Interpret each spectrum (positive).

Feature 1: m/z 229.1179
84.0449; 56 = C4H6NO+ loss of C6H11NO3
110.0602; 100 = C6H8NO+ loss of C4H9NO3
111.0444; 76 = C6H7O2+ loss of C4H10N2O2
126.0550; 57 = C6H8NO2+ loss of C4H9NO2
128.0706; 96 = C6H10NO2+ loss of C4H7NO2
151.0862; 46 = C8H11N2O+ loss of C2H6O3
152.0705; 54 = C8H10NO2+ loss of C2H7NO2
169.0972; 100 = C8H13N2O2+ loss of C2H4O2
170.0812; 83 = C8H12NO3+ loss of C2H5NO
211.1089; 64 = C10H15N2O3+ loss of H2O
Ion formula C10H17N2O4+; adduct and structure open. Eluted at 2.3 min.

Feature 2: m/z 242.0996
138.0907; 5 = C8H12NO+ loss of CH5NaO4
156.1019; 5 = C8H14NO2+ loss of CH3NaO3
182.0806; 3 = C9H12NO3+ loss of H5NaO2
197.1284; 3
201.0724; 2
210.1236; 3
224.0909; 3
224.1403; 3
224.1644; 4
242.0994; 100 = C9H17NNaO5+ precursor
Ion C9H17NNaO5+, likely [M+Na]+ of C9H17NO5; structure open. Class: Organooxygen compounds. Another ion of the same compound would help confirm this. Eluted at 2.3 min.

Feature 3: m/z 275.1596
86.0971; 21 = C5H12N+ loss of C7H11NO5
139.0866; 100 = C7H11N2O+ loss of C5H12O4
154.0860; 23 = C8H12NO2+ loss of C4H11NO3
163.0867; 33 = C9H11N2O+ loss of C3H12O4
172.0425; 17
181.0974; 52 = C9H13N2O2+ loss of C3H10O3
233.1496; 19 = C10H21N2O4+ loss of C2H2O
257.0571; 15
257.0904; 17
275.1622; 26 = C12H23N2O5+ precursor
Ion formula C12H23N2O5+; adduct and structure open. Eluted at 2.7 min.

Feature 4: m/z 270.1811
124.0872; 10 = C6H10N3+ loss of C7H14O3
166.1228; 5 = C10H16NO+ loss of C3H8N2O2
179.1540; 4 = C11H19N2+ loss of C2H5NO3
207.1495; 8 = C12H19N2O+ loss of CH5NO2
224.1763; 6 = C12H22N3O+ loss of CH2O2
225.1597; 26 = C12H21N2O2+ loss of CH3NO
252.1328; 5
253.1190; 3
253.1546; 43 = C13H21N2O3+ loss of NH3
270.1808; 100 = C13H24N3O3+ precursor
Ion formula C13H24N3O3+; adduct and structure open. Eluted at 2.7 min.

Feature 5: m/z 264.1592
84.0449; 5 = C4H6NO+ loss of C11H16O2
122.0966; 6 = C8H12N+ loss of C7H10O3
126.0551; 9 = C6H8NO2+ loss of C9H14O
128.0707; 4 = C6H10NO2+ loss of C9H12O
204.1017; 26 = C12H14NO2+ loss of C3H8O
214.1077; 5
218.1540; 6 = C14H20NO+ loss of CH2O2
232.1188; 6
246.1500; 13 = C15H20NO2+ loss of H2O
264.1598; 100 = C15H22NO3+ precursor
Ion C15H22NO3+, likely [M+H]+ of C15H21NO3; structure open. Eluted at 2.8 min.

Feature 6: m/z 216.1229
98.0605; 100 = C5H8NO+ loss of C5H10O3
113.0601; 37 = C6H9O2+ loss of C4H9NO2
124.0761; 26 = C7H10NO+ loss of C3H8O3
125.0600; 32 = C7H9O2+ loss of C3H9NO2
140.0706; 71 = C7H10NO2+ loss of C3H8O2
142.0863; 41 = C7H12NO2+ loss of C3H6O2
145.0759; 41
156.1020; 68 = C8H14NO2+ loss of C2H4O2
166.0864; 23 = C9H12NO2+ loss of CH6O2
216.1212; 36 = C10H18NO4+ precursor
Ion formula C10H18NO4+; adduct and structure open. Eluted at 3.0 min.

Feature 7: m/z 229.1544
84.0450; 9 = C4H6NO+ loss of C7H15NO2
86.0970; 54 = C5H12N+ loss of C6H9NO3
116.0709; 87 = C5H10NO2+ loss of C6H11NO
128.0708; 10 = C6H10NO2+ loss of C5H11NO
130.0863; 11 = C6H12NO2+ loss of C5H9NO
151.0746; 10 = C9H11O2+ loss of C2H10N2O
151.1112; 13 = C10H15O+ loss of CH6N2O2
152.1065; 9 = C9H14NO+ loss of C2H7NO2
211.1445; 22 = C11H19N2O2+ loss of H2O
229.1541; 100 = C11H21N2O3+ precursor
Ion C11H21N2O3+, likely [M+H]+ of C11H20N2O3; structure open. Class: Carboxylic acids and derivatives. Eluted at 3.0 min.

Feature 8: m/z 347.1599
84.0451; 1 = C4H6NO+
107.0860; 1 = C8H11+
110.0603; 1 = C6H8NO+
285.1597; 8 = C17H21N2O2+ loss of CH2O3
301.1155; 1
301.1525; 2
303.1710; 2 = C17H23N2O3+ loss of CO2
329.1149; 1
329.1490; 14 = C18H21N2O4+ loss of H2O
347.1613; 100 = C18H23N2O5+ precursor
C18H23N2O5+ fits the precursor and fragments; [M+H]+ of C18H22N2O5. Structure not assigned. Eluted at 3.4 min.

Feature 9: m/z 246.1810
84.0449; 3 = C4H6NO+ loss of C7H18N2O2
126.0551; 6 = C6H8NO2+ loss of C5H16N2O
139.1115; 3 = C9H15O+ loss of C2H9N3O2
142.0861; 2 = C7H12NO2+ loss of C4H12N2O
151.1116; 5 = C10H15O+ loss of CH9N3O2
201.0661; 3
210.1607; 5 = C11H20N3O+ loss of 2 H2O
228.1032; 3
228.1708; 6 = C11H22N3O2+ loss of H2O
246.1816; 100 = C11H24N3O3+ precursor
Tentative composition C11H24N3O3+. Another ion of the same compound would help confirm this. Eluted at 3.4 min.

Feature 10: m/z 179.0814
105.0703; 3 = C8H9+ loss of CH2N2O2
119.0857; 3
133.1012; 5
136.0755; 2 = C8H10NO+ loss of HNCO
137.0707; 11 = C7H9N2O+ loss of C2H2O
151.0866; 3 = C8H11N2O+ loss of CO
151.1118; 2
161.0706; 18 = C9H9N2O+ loss of H2O
161.0960; 2
179.0815; 100 = C9H11N2O2+ precursor
Ion formula C9H11N2O2+; adduct and structure open. Eluted at 3.7 min.

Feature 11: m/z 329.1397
258.1031; 2 = C17H12N3+ loss of C3H5NO
259.1106; 4 = C17H13N3+•
272.1189; 2 = C18H14N3+ loss of C2H3NO
273.1259; 10 = C18H15N3+•
284.1183; 21 = C19H14N3+ loss of CH3NO
286.1337; 3 = C19H16N3+ loss of HNCO
300.1133; 4 = C19H14N3O+ loss of CH3N
311.1297; 17 = C20H15N4+ loss of H2O
312.1125; 3 = C20H14N3O+ loss of NH3
329.1407; 100 = C20H17N4O+ precursor
Ion formula C20H17N4O+; adduct and structure open. Eluted at 4.1 min.

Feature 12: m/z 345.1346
245.0713; 4 = C16H9N2O+ loss of C4H8N2O
273.0894; 4 = C17H11N3O+•
274.0973; 29 = C17H12N3O+ loss of C3H5NO
275.1056; 3 = C17H13N3O+•
300.1129; 17 = C19H14N3O+ loss of CH3NO
302.1287; 7 = C19H16N3O+ loss of HNCO
316.1085; 3 = C19H14N3O2+ loss of CH3N
327.1333; 5
328.1083; 5 = C20H14N3O2+ loss of NH3
345.1370; 100 = C20H17N4O2+ precursor
Ion formula C20H17N4O2+; adduct and structure open. Eluted at 4.1 min.

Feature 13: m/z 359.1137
120.0446; 10 = C7H6NO+
273.0898; 9
288.0771; 18 = C17H10N3O2+ loss of C3H5NO
288.1130; 45 = C18H14N3O+ loss of C2HNO2
302.0923; 44 = C18H12N3O2+ loss of C2H3NO
313.1084; 100 = C19H13N4O+ loss of CH2O2
314.0914; 9
331.1189; 28 = C19H15N4O2+ loss of CO
341.1045; 31 = C20H13N4O2+ loss of H2O
359.1151; 97 = C20H15N4O3+ precursor
Ion formula C20H15N4O3+; adduct and structure open. Eluted at 4.1 min.

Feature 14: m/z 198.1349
86.0355; 11
96.0813; 9 = C6H10N+ loss of C2H6N4O
110.0968; 9
114.0666; 8 = C4H8N3O+ loss of C4H8N2
120.0812; 5
138.0914; 13
152.1434; 4
156.0881; 49 = C5H10N5O+ loss of C3H6
166.0862; 12
198.1347; 100 = C8H16N5O+ precursor
Ion C8H16N5O+, likely [M+H]+ of C8H15N5O; structure open. Class: Triazines. Eluted at 4.3 min.
Candidates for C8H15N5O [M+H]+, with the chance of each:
  0.24 Atrazine-2-hydroxy, CCNc1nc(O)nc(NC(C)C)n1
  0.76 none of these

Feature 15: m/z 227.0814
121.0651; 2
121.1013; 2
149.0598; 2 = C9H9O2+ loss of C4H2N2
149.0962; 2
167.0701; 2
181.0739; 3
183.0916; 34 = C12H11N2+ loss of CO2
191.1065; 2
199.0866; 13 = C12H11N2O+ loss of CO
227.0815; 100 = C13H11N2O2+ precursor
Level 4: C13H10N2O2 | [M+H]+. Eluted at 4.3 min.

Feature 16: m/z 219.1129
132.0808; 15 = C9H10N+ loss of C3H5NO2
144.0808; 25 = C10H10N+ loss of C2H5NO2
159.0917; 53 = C10H11N2+ loss of C2H4O2
159.1167; 7
160.0757; 78 = C10H10NO+ loss of C2H5NO
170.0599; 7 = C11H8NO+ loss of CH7NO
177.1027; 27
188.0706; 100 = C11H10NO2+ loss of CH5N
201.1033; 18
219.1140; 67 = C12H15N2O2+ precursor
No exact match. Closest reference: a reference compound, O=C(O)CNCc1c[nH]c2ccccc12 ([M+H]+ 205.0972), shifted by +14.0157 (+CH2). That gives C12H14N2O2 ([M+H]+). Treat the relationship as a lead only. Eluted at 4.4 min.

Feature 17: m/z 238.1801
136.0757; 4 = C8H10NO+ loss of C6H14O
178.0855; 3
178.1217; 3
192.1745; 3 = C13H22N+ loss of CH2O2
206.0808; 2
206.1174; 5
220.0961; 3
220.1323; 3
220.1691; 5 = C14H22NO+ loss of H2O
238.1803; 100 = C14H24NO2+ precursor
Ion formula C14H24NO2+; adduct and structure open. Eluted at 4.5 min.

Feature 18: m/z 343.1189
130.0653; 9 = C9H8N+
272.0817; 19 = C17H10N3O+ loss of C3H5NO
273.0896; 97 = C17H11N3O+•
285.0894; 7
298.0977; 4 = C19H12N3O+ loss of CH3NO
300.1130; 63 = C19H14N3O+ loss of HNCO
314.0925; 8 = C19H12N3O2+ loss of CH3N
343.1198; 100 = C20H15N4O2+ precursor
Ion formula C20H15N4O2+; adduct and structure open. Eluted at 4.7 min.

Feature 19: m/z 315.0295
125.0153; 6 = C7H6Cl+ loss of C6H7ClN2O3
153.0101; 11 = C8H6ClO+ loss of C5H7ClN2O2
170.9762; 6 = C8H5Cl2+ loss of C5H8N2O3
172.9919; 4 = C8H7Cl2+ loss of C5H6N2O3
188.9867; 40 = C8H7Cl2O+ loss of C5H6N2O2
203.0368; 4 = C11H8ClN2+ loss of C2H5ClO3
239.0135; 2 = C11H9Cl2N2+ loss of C2H4O3
315.0294; 100 = C13H13Cl2N2O3+ precursor
Ion C13H13Cl2N2O3+, likely [M+H]+ of C13H12Cl2N2O3; structure open. Eluted at 5.7 min.
Candidates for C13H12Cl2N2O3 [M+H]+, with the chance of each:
  0.17 O=C(CO)OC(Cn1ccnc1)c1ccc(Cl)cc1Cl (in silico)
  0.08 2-[1-(2,4-dichlorophenyl)-2-imidazol-1-ylethoxy]acetic acid, O=C(O)COC(Cn1ccnc1)c1ccc(Cl)cc1Cl
  0.75 none of these

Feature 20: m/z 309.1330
117.0912; 100 = C6H13O2+ loss of C10H8O4
189.0906; 17 = C12H13O2+ loss of C4H8O4
203.1061; 18 = C13H15O2+ loss of C3H6O4
231.1011; 27 = C14H15O3+ loss of C2H6O3
245.1169; 19 = C15H17O3+ loss of CH2O2 + H2O
249.1105; 19
263.1272; 18 = C15H19O4+ loss of CH2O2
291.1231; 28 = C16H19O5+ loss of H2O
291.1599; 19
309.1327; 36 = C16H21O6+ precursor
Ion C16H21O6+, likely [M+H]+ of C16H20O6; structure open. Eluted at 5.9 min.

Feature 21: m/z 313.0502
81.0453; 7 = C4H5N2+
109.0764; 6 = C6H9N2+
163.0308; 10 = C10H8Cl+ loss of C4H7ClN2O2
174.9712; 13 = C7H5Cl2O+ loss of C7H10N2O
188.9868; 9 = C8H7Cl2O+ loss of C6H8N2O
191.0257; 5 = C11H8ClO+ loss of C3H7ClN2O
192.0336; 20 = C8H12Cl2N+ loss of C6H3NO2
251.1642; 5
271.0033; 12 = C11H9Cl2N2O2+ loss of C3H6
313.0503; 100 = C14H15Cl2N2O2+ precursor
Ion C14H15Cl2N2O2+, likely [M+H]+ of C14H14Cl2N2O2; structure open. Class: Benzene and substituted derivatives. Eluted at 6.2 min.

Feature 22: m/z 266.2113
119.0857; 3 = C9H11+ loss of C7H17NO2
147.1168; 2 = C11H15+ loss of C5H13NO2
163.1480; 4 = C12H19+ loss of C4H9NO2
189.1637; 12 = C14H21+ loss of C2H7NO2
205.1587; 3 = C14H21O+ loss of C2H7NO
206.1903; 18 = C14H24N+ loss of C2H4O2
217.1586; 4 = C15H21O+ loss of CH7NO
234.1852; 22 = C15H24NO+ loss of CH4O
248.1329; 2
266.2113; 100 = C16H28NO2+ precursor
Ion formula C16H28NO2+; adduct and structure open. Eluted at 6.4 min.

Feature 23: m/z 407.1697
135.0806; 27
217.1176; 30
241.1221; 27 = C16H17O2+ loss of C5H10O6
329.1386; 34 = C19H21O5+ loss of C2H6O3
343.1542; 30 = C20H23O5+ loss of CH2O2 + H2O
361.1649; 35 = C20H25O6+ loss of CH2O2
371.1859; 28
389.1600; 55 = C21H25O7+ loss of H2O
389.1983; 31
407.1703; 100 = C21H27O8+ precursor
Ion formula C21H27O8+; adduct and structure open. Eluted at 6.5 min.

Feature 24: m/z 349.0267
93.0107; 12 = C3H6ClO+
125.0154; 11 = C7H6Cl+
153.0101; 13 = C8H6ClO+ loss of C6H10Cl2N2O
188.9868; 32 = C8H7Cl2O+ loss of C6H9ClN2O
203.0369; 6 = C11H8ClN2+ loss of C3H8Cl2O2
239.0135; 3 = C11H9Cl2N2+ loss of C3H7ClO2
285.1489; 3
303.1591; 3
331.1541; 5
349.0271; 100 = C14H16Cl3N2O2+ precursor
Ion C14H16Cl3N2O2+, likely [M+H]+ of C14H15Cl3N2O2; structure open. Eluted at 6.5 min.

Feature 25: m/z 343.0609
87.0446; 38 = C4H7O2+
158.9763; 16 = C7H5Cl2+ loss of C8H12N2O3
176.0262; 8 = C10H7ClN+ loss of C5H10ClNO3
203.0046; 4
203.0370; 25 = C11H8ClN2+ loss of C4H9ClO3
212.0030; 5 = C10H8Cl2N+ loss of C5H9NO3
239.0137; 12 = C11H9Cl2N2+ loss of C4H8O3
297.1484; 3
325.1444; 3
343.0610; 100 = C15H17Cl2N2O3+ precursor
Ion C15H17Cl2N2O3+, likely [M+H]+ of C15H16Cl2N2O3; structure open. Class: Benzene and substituted derivatives. Eluted at 6.8 min.

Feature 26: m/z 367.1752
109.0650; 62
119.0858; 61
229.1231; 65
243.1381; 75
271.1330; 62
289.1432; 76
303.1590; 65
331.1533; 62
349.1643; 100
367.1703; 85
Unknown. Eluted at 6.9 min.

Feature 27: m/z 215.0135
117.0575; 20 = C8H7N+•
152.0261; 17 = C8H7ClN+ loss of CH2ClN
153.0339; 13 = C8H8ClN+•
170.9764; 4 = C8H5Cl2+ loss of CH4N2
173.0962; 5
187.1118; 4
188.0028; 100 = C8H8Cl2N+ loss of HCN
215.0137; 42 = C9H9Cl2N2+ precursor
Ion C9H9Cl2N2+, likely [M+H]+ of C9H8Cl2N2; structure open. Class: Benzene and substituted derivatives. Eluted at 7.0 min.

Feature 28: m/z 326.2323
87.0446; 18 = C4H7O2+
100.0761; 13 = C5H10NO+
118.0865; 100 = C5H12NO2+
153.0910; 6 = C9H13O2+ loss of C9H19NO2
291.1588; 5
326.2363; 6 = C18H32NO4+ precursor
Ion formula C18H32NO4+; adduct and structure open. Eluted at 7.0 min.

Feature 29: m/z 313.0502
83.0610; 13 = C4H7N2+
85.0402; 30 = C3H5N2O+
158.9763; 67 = C7H5Cl2+ loss of C7H10N2O2
160.9733; 9
172.9920; 16 = C8H7Cl2+ loss of C6H8N2O2
176.0388; 25 = C11H9Cl+•
200.9868; 36 = C9H7Cl2O+ loss of C5H8N2O
271.0023; 10
295.2379; 11
313.0515; 100 = C14H15Cl2N2O2+ precursor
Ion C14H15Cl2N2O2+, likely [M+H]+ of C14H14Cl2N2O2; structure open. Class: Benzene and substituted derivatives. Eluted at 7.5 min.

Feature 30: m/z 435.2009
95.0860; 52 = C7H11+
107.0859; 61 = C8H11+
119.0859; 52 = C9H11+
121.1015; 60
123.0806; 54
133.1010; 54
135.0804; 55
161.0962; 50
417.1863; 59
435.2029; 100 = C23H31O8+ precursor
Ion formula C23H31O8+; adduct and structure open. Eluted at 7.9 min.

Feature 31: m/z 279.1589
145.1011; 20
159.1168; 23
173.1325; 32 = C13H17+ loss of C3H6O4
201.1273; 34 = C14H17O+ loss of C2H6O3
219.1021; 21 = C13H15O3+ loss of C3H8O
219.1377; 41 = C14H19O2+ loss of C2H4O2
233.1535; 100 = C15H21O2+ loss of CH2O2
247.1331; 28 = C15H19O3+ loss of CH4O
261.1485; 77 = C16H21O3+ loss of H2O
279.1595; 50 = C16H23O4+ precursor
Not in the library, but it fragments like Psilostachyin B (C=C1C(=O)OC2C1CCC(C)=C1CCC(=O)OC12C) offset by +16.0313 = +CH4. Likely C16H22O4, observed as [M+H]+. The formula is firmer than the structure. Eluted at 8.0 min.

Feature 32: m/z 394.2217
167.0858; 56 = C13H11+
183.1167; 51 = C14H15+
211.1116; 80 = C15H15O+ loss of C6H17NO5
229.1223; 54 = C15H17O2+ loss of C6H15NO4
299.1641; 62 = C19H23O3+ loss of C2H9NO3
331.1906; 52 = C20H27O4+ loss of CH5NO2
359.1481; 42
359.1858; 100 = C21H27O5+ loss of H2O + NH3
377.1583; 54
377.1967; 70 = C21H29O6+ loss of NH3
Ion C21H32NO6+, likely [M+NH4]+ of C21H28O6; structure open. Class: Prenol lipids. Eluted at 8.1 min.

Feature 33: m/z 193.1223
91.0547; 15 = C7H7+ loss of C5H10O2
105.0702; 8 = C8H9+ loss of C4H8O2
119.0857; 66 = C9H11+ loss of C3H6O2
133.0648; 13 = C9H9O+ loss of C3H8O
133.1012; 8
147.1168; 6 = C11H15+ loss of CH2O2
161.0960; 100
163.0752; 5 = C10H11O2+ loss of C2H6
178.0987; 6
193.1221; 71 = C12H17O2+ precursor
Ion formula C12H17O2+; adduct and structure open. Eluted at 8.1 min.
Candidates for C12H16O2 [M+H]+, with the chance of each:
  0.32 1-[4-(2-methoxypropan-2-yl)phenyl]ethanone, COC(C)(C)c1ccc(C(C)=O)cc1
  0.68 none of these

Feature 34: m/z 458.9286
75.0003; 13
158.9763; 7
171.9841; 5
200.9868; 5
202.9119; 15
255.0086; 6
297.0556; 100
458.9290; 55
Not annotated. Eluted at 8.3 min.

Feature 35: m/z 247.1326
145.1012; 19
159.1168; 23
169.1012; 29 = C13H13+ loss of C2H6O3
173.0962; 18
183.1169; 22 = C14H15+ loss of CH2O2 + H2O
187.1118; 39 = C13H15O+ loss of C2H4O2
201.1274; 26 = C14H17O+ loss of CH2O2
211.1118; 51 = C15H15O+ loss of 2 H2O
229.1223; 38 = C15H17O2+ loss of H2O
247.1334; 100 = C15H19O3+ precursor
Ion formula C15H19O3+; adduct and structure open. Eluted at 8.6 min.

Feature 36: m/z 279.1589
159.1167; 49
173.1325; 49
201.1273; 68 = C14H17O+ loss of C2H6O3
205.1222; 45 = C13H17O2+ loss of C3H6O2
219.1024; 45 = C13H15O3+ loss of C3H8O
219.1378; 100 = C14H19O2+ loss of C2H4O2
233.1535; 61 = C15H21O2+ loss of CH2O2
247.1331; 60
261.1489; 63 = C16H21O3+ loss of H2O
279.1599; 90 = C16H23O4+ precursor
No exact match. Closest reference: Damsin, C=C1C(=O)OC2C1CCC(C)C1CCC(=O)C12C ([M+H]+ 249.1485), shifted by +30.0106 (+CH2O). That gives C16H22O4 ([M+H]+). The link is tentative. Eluted at 8.6 min.

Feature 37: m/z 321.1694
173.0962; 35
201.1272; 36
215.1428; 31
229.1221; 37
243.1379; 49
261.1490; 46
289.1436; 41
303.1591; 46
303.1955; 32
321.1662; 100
Unassigned. Eluted at 8.7 min.

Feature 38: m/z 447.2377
81.0705; 65 = C6H9+
95.0860; 74 = C7H11+
107.0858; 96 = C8H11+
119.0859; 87 = C9H11+
121.1014; 100
133.1013; 85
145.1012; 78
147.1169; 69 = C11H15+
149.0963; 72 = C10H13O+
429.2300; 83
Ion formula C25H35O7+; adduct and structure open. Eluted at 8.9 min.

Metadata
Source given for the study: environmental samples
MS platform: Q Exactive
Preparation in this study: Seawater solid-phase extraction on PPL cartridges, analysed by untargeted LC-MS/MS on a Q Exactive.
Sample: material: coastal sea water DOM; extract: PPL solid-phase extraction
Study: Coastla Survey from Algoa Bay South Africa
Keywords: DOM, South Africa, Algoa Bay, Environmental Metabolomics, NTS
